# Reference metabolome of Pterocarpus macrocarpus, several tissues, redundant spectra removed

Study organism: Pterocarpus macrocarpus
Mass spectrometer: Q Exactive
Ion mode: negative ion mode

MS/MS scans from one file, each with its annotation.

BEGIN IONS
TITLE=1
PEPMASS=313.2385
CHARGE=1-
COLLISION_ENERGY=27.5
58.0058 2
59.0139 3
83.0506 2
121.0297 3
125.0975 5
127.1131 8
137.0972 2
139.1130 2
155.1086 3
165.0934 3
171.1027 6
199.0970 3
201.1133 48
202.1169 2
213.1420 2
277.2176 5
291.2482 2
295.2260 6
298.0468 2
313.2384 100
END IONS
C18H34O4, [M-H]-: FA 18:1;O2 or an isomer (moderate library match). Compound class: fatty acid.
Annotated peaks: 125.0975 C8H13O- | 127.1131 C8H15O- | 139.1130 C9H15O- | 155.1086 C9H15O2- | 165.0934 C10H13O2- | 171.1027 C9H15O3- | 201.1133 C10H17O4- | 277.2176 C18H29O2- | 313.2384 precursor

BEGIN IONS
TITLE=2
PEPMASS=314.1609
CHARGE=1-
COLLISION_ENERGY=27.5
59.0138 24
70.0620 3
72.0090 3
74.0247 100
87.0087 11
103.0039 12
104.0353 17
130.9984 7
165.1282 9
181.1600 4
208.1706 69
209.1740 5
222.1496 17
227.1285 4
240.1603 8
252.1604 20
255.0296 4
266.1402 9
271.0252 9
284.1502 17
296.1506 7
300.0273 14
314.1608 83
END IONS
C15H24NO6-; most likely C15H25NO6 as [M-H]-. No structure assigned. Likely class: Carboxylic acids and derivatives.
Annotated peaks: 59.0138 C2H3O2- | 74.0247 C2H4NO2- | 87.0087 C3H3O3- | 103.0039 C3H3O4- | 104.0353 C3H6NO3- | 130.9984 C4H3O5- | 165.1282 C11H17O- | 208.1706 C13H22NO- | 222.1496 C13H20NO2- | 240.1603 C13H22NO3- | 252.1604 C14H22NO3- | 266.1402 C14H20NO4- | 284.1502 C14H22NO5- | 296.1506 C15H22NO5- | 314.1608 precursor

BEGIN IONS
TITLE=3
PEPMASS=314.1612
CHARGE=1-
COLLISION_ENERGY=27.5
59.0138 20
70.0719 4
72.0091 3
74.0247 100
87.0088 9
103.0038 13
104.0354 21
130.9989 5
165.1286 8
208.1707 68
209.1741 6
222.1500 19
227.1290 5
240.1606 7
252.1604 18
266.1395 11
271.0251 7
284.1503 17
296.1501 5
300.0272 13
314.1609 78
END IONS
C15H24NO6-; most likely C15H25NO6 as [M-H]-. No structure assigned. Likely class: Carboxylic acids and derivatives.
Annotated peaks: 59.0138 C2H3O2- | 74.0247 C2H4NO2- | 87.0088 C3H3O3- | 103.0038 C3H3O4- | 104.0354 C3H6NO3- | 130.9989 C4H3O5- | 165.1286 C11H17O- | 208.1707 C13H22NO- | 222.1500 C13H20NO2- | 227.1290 C12H19O4- | 240.1606 C13H22NO3- | 252.1604 C14H22NO3- | 266.1395 C14H20NO4- | 284.1503 C14H22NO5- | 314.1609 precursor

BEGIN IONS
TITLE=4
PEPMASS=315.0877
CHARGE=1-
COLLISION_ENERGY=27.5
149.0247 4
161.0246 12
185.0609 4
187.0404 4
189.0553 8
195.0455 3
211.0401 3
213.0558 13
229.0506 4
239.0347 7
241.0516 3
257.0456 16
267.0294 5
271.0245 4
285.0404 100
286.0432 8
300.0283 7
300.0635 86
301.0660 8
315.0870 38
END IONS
Ion formula C17H15O6-; adduct and structure open. Likely class: Isoflavonoids.
Annotated peaks: 161.0246 C9H5O3- | 189.0553 C11H9O3- | 213.0558 C13H9O3- | 229.0506 C13H9O4- | 257.0456 C14H9O5- | 285.0404 C15H9O6- | 315.0870 precursor

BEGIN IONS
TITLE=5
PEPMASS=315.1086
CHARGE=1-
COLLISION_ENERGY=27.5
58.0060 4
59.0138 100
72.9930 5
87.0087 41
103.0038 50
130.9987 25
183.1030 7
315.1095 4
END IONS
C14H19O8-; most likely C14H20O8 as [M-H]-. No structure assigned.
Annotated peaks: 59.0138 C2H3O2- | 72.9930 C2HO3- | 87.0087 C3H3O3- | 103.0038 C3H3O4- | 130.9987 C4H3O5- | 183.1030 C10H15O3- | 315.1095 precursor

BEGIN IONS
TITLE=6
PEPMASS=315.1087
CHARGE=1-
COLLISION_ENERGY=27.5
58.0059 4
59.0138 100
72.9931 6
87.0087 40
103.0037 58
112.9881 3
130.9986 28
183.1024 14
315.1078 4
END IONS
C14H19O8-; most likely C14H20O8 as [M-H]-. No structure assigned.
Annotated peaks: 59.0138 C2H3O2- | 72.9931 C2HO3- | 87.0087 C3H3O3- | 103.0037 C3H3O4- | 130.9986 C4H3O5- | 183.1024 C10H15O3- | 315.1078 precursor

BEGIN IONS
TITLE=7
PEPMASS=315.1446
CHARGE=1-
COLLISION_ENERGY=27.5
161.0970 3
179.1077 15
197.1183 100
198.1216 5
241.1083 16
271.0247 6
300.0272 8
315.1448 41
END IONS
Ion formula C15H23O7-; adduct and structure open.
Annotated peaks: 179.1077 C11H15O2- | 197.1183 C11H17O3- | 241.1083 C12H17O5- | 315.1448 precursor

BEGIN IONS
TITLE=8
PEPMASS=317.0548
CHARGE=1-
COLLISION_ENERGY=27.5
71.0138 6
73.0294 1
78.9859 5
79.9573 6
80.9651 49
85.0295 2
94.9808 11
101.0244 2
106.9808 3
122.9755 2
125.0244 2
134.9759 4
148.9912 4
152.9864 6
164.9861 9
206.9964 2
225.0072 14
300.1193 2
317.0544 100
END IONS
C9H17O10S-; most likely C9H18O10S as [M-H]-. No structure assigned.
Chance of each structure for C9H18O10S [M-H]-: O=S(=O)(O)CC1OC(OCC(O)CO)C(O)C(O)C1O 0.44 | O=S(=O)(O)CC1OC(OC(CO)CO)C(O)C(O)C1O 0.19 | something else 0.37
Annotated peaks: 71.0138 C3H3O2- | 78.9859 CH3O2S- | 80.9651 HO3S- | 85.0295 C4H5O2- | 94.9808 CH3O3S- | 101.0244 C4H5O3- | 106.9808 C2H3O3S- | 134.9759 C3H3O4S- | 148.9912 C4H5O4S- | 152.9864 C3H5O5S- | 164.9861 C4H5O5S- | 225.0072 C6H9O7S- | 317.0544 precursor

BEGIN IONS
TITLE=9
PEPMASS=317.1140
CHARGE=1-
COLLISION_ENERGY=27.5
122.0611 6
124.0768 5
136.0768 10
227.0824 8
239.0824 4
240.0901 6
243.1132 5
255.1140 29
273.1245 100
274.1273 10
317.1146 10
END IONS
C16H17N2O5-; most likely C16H18N2O5 as [M-H]-. No structure assigned.
Annotated peaks: 122.0611 C7H8NO- | 124.0768 C7H10NO- | 136.0768 C8H10NO- | 227.0824 C13H11N2O2- | 255.1140 C15H15N2O2- | 273.1245 C15H17N2O3- | 317.1146 precursor

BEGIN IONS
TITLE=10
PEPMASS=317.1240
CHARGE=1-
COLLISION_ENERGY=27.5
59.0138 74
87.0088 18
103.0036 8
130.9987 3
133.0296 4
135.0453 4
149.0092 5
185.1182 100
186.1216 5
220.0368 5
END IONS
C14H21O8-; most likely C14H22O8 as [M-H]-. No structure assigned.
Annotated peaks: 59.0138 C2H3O2- | 87.0088 C3H3O3- | 103.0036 C3H3O4- | 133.0296 C8H5O2- | 149.0092 C4H5O6- | 185.1182 C10H17O3-

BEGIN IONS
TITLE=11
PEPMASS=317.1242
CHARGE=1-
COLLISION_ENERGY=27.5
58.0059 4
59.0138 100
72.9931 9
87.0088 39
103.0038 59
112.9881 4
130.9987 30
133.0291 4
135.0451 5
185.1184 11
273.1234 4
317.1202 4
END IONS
Ion formula C14H21O8-; adduct and structure open.
Annotated peaks: 59.0138 C2H3O2- | 72.9931 C2HO3- | 87.0088 C3H3O3- | 103.0038 C3H3O4- | 130.9987 C4H3O5- | 135.0451 C8H7O2- | 185.1184 C10H17O3-

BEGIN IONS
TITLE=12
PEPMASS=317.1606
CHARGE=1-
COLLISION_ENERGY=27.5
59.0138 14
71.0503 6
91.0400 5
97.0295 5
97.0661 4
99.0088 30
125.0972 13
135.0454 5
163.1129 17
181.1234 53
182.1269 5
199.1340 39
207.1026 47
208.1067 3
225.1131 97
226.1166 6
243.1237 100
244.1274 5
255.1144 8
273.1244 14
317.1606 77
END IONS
Ion formula C15H25O7-; adduct and structure open.
Annotated peaks: 59.0138 C2H3O2- | 71.0503 C4H7O- | 91.0400 C3H7O3- | 97.0295 C5H5O2- | 97.0661 C6H9O- | 99.0088 C4H3O3- | 125.0972 C8H13O- | 135.0454 C8H7O2- | 163.1129 C11H15O- | 181.1234 C11H17O2- | 199.1340 C11H19O3- | 207.1026 C12H15O3- | 225.1131 C12H17O4- | 243.1237 C12H19O5- | 317.1606 precursor

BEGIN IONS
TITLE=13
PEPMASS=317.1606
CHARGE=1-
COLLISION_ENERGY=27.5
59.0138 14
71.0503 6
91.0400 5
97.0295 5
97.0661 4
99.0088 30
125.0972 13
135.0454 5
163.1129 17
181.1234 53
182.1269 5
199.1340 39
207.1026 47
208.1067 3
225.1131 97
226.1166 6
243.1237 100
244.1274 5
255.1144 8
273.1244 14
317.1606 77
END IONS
Ion formula C15H25O7-; adduct and structure open.
Annotated peaks: 59.0138 C2H3O2- | 71.0503 C4H7O- | 91.0400 C3H7O3- | 97.0295 C5H5O2- | 97.0661 C6H9O- | 99.0088 C4H3O3- | 125.0972 C8H13O- | 135.0454 C8H7O2- | 163.1129 C11H15O- | 181.1234 C11H17O2- | 199.1340 C11H19O3- | 207.1026 C12H15O3- | 225.1131 C12H17O4- | 243.1237 C12H19O5- | 317.1606 precursor

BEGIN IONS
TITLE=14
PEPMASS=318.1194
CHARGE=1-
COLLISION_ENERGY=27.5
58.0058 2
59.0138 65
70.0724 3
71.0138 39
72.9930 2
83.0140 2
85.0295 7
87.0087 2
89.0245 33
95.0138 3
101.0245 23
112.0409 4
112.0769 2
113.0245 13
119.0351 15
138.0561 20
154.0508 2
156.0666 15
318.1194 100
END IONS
C13H20NO8-; most likely C13H21NO8 as [M-H]-. No structure assigned.
Annotated peaks: 59.0138 C2H3O2- | 71.0138 C3H3O2- | 85.0295 C4H5O2- | 89.0245 C3H5O3- | 95.0138 C5H3O2- | 101.0245 C4H5O3- | 112.0409 C5H6NO2- | 113.0245 C5H5O3- | 119.0351 C4H7O4- | 138.0561 C7H8NO2- | 156.0666 C7H10NO3- | 318.1194 precursor

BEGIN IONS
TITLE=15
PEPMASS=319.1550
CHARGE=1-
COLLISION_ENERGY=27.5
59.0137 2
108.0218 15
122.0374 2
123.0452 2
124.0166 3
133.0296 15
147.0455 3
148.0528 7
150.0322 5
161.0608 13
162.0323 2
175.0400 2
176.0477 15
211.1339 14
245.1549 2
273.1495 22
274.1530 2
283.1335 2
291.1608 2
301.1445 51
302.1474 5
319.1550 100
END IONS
Ion formula C18H23O5-; adduct and structure open.
Annotated peaks: 108.0218 C6H4O2-• | 123.0452 C7H7O2- | 133.0296 C8H5O2- | 147.0455 C9H7O2- | 148.0528 C9H8O2-• | 150.0322 C8H6O3-• | 161.0608 C10H9O2- | 175.0400 C10H7O3- | 176.0477 C10H8O3-• | 211.1339 C12H19O3- | 273.1495 C17H21O3- | 291.1608 C17H23O4- | 301.1445 C18H21O4- | 319.1550 precursor

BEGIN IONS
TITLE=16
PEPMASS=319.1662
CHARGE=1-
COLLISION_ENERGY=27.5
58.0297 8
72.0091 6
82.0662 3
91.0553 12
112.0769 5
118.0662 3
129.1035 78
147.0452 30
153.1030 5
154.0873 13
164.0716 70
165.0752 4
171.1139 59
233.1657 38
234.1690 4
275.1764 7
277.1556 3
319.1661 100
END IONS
Ion formula C17H23N2O4-; adduct and structure open. Likely class: Carboxylic acids and derivatives.
Annotated peaks: 58.0297 C2H4NO- | 72.0091 C2H2NO2- | 82.0662 C5H8N- | 91.0553 C7H7- | 112.0769 C6H10NO- | 129.1035 C6H13N2O- | 147.0452 C9H7O2- | 153.1030 C8H13N2O- | 154.0873 C8H12NO2- | 164.0716 C9H10NO2- | 171.1139 C8H15N2O2- | 233.1657 C14H21N2O- | 275.1764 C16H23N2O2- | 319.1661 precursor

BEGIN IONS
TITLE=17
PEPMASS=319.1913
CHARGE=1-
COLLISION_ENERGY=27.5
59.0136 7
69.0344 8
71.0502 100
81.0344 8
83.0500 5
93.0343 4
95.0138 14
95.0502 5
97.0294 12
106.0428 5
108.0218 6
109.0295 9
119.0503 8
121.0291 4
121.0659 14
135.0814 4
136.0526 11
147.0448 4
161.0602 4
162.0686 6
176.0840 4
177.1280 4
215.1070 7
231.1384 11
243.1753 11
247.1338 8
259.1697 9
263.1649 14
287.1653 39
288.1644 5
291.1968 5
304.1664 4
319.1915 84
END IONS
C19H27O4-; most likely C19H28O4 as [M-H]-. No structure assigned. Likely class: Fatty Acyls.
Annotated peaks: 59.0136 C2H3O2- | 69.0344 C4H5O- | 71.0502 C4H7O- | 81.0344 C5H5O- | 83.0500 C5H7O- | 95.0138 C5H3O2- | 95.0502 C6H7O- | 97.0294 C5H5O2- | 109.0295 C6H5O2- | 119.0503 C8H7O- | 121.0659 C8H9O- | 136.0526 C8H8O2-• | 147.0448 C9H7O2- | 243.1753 C17H23O- | 247.1338 C15H19O3- | 287.1653 C18H23O3- | 291.1968 C18H27O3- | 319.1915 precursor

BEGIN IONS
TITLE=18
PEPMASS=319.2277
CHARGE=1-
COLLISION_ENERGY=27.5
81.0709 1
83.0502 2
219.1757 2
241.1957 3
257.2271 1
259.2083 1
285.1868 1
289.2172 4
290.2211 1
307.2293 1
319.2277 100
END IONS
Ion formula C20H31O3-; adduct and structure open. Likely class: Prenol lipids.
Annotated peaks: 81.0709 C6H9- | 83.0502 C5H7O- | 219.1757 C15H23O- | 259.2083 C18H27O- | 285.1868 C19H25O2- | 289.2172 C19H29O2- | 319.2277 precursor
